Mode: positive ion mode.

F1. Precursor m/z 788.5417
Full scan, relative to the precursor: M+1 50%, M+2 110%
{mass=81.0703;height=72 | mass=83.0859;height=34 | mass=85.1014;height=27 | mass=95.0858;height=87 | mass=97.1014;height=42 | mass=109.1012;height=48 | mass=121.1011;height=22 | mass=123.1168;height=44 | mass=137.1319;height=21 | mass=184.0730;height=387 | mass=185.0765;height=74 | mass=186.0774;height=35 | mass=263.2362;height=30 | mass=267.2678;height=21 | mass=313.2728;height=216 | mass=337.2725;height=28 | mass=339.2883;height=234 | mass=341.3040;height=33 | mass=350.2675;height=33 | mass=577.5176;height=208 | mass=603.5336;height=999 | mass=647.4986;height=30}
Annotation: PS 36:2, C42H78NO10P, [M+H]+; phosphatidylserine by its class-specific fragments. Sum composition; the individual chains are not resolved. RT 9.6 min. Energy setting: 25.

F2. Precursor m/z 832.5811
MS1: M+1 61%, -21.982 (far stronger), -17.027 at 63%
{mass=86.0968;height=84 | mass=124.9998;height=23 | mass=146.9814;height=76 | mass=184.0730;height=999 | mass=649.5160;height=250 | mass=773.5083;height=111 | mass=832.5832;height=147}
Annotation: Composition C46H84NNaO8P+; not identified further. Class: Glycerophospholipids. This ion alone may not settle the call. RT 9.6 min. Energy setting: 25.

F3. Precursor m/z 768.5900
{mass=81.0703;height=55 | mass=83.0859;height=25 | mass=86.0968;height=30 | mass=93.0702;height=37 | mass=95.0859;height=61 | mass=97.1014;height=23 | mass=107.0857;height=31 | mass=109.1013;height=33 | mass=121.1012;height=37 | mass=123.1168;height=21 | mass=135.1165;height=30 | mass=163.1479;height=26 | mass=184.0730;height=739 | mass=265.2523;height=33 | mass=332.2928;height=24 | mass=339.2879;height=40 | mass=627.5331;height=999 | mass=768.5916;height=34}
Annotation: Likely formula C44H82NO7P ([M+H]+, ion C44H83NO7P+). Class: Glycerophospholipids. RT 9.6 min. Energy setting: 25.

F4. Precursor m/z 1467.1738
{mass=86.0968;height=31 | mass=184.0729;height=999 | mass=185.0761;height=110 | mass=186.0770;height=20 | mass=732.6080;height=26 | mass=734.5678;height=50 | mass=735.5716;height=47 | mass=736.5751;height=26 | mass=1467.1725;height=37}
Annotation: No confident match or formula. RT 9.6 min. Energy setting: 25.

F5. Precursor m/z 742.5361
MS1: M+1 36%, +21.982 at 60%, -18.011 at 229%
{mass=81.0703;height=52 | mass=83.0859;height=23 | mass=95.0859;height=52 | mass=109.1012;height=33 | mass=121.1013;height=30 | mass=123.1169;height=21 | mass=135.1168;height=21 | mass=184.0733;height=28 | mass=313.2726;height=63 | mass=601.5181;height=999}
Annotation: [M+H]+ of PE 36:3, C41H76NO8P (rule-based lipid annotation). Sum composition; the individual chains are not resolved. RT 9.6 min. Energy setting: 25.

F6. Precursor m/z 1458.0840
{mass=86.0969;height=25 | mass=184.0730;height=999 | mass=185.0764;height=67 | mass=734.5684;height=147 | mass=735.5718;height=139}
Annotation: No confident match or formula. RT 9.6 min. Energy setting: 25.

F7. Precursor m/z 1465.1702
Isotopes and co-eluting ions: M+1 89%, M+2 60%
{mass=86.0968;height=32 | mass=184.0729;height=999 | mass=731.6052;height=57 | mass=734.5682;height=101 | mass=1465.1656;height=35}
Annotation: Not annotated. RT 9.6 min. Energy setting: 25.

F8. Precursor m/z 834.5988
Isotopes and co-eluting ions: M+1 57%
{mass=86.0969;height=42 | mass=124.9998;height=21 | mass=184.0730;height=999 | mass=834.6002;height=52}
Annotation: Likely formula C48H84NO8P ([M+H]+, ion C48H85NO8P+). Class: Glycerophospholipids. RT 9.6 min. Energy setting: 25.

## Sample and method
Organism: Mus musculus
Instrument: Thermo Q Exactive Plus Orbitrap
Study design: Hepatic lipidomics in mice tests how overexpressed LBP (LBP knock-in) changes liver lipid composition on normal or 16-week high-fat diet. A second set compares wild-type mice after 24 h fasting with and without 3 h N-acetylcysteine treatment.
Method: positive mode, reversed phase C18
Material: liver
Treatment: 24 h fasting then N-acetylcysteine
Time: 3 h NAC
Genotype: wild type
Dataset: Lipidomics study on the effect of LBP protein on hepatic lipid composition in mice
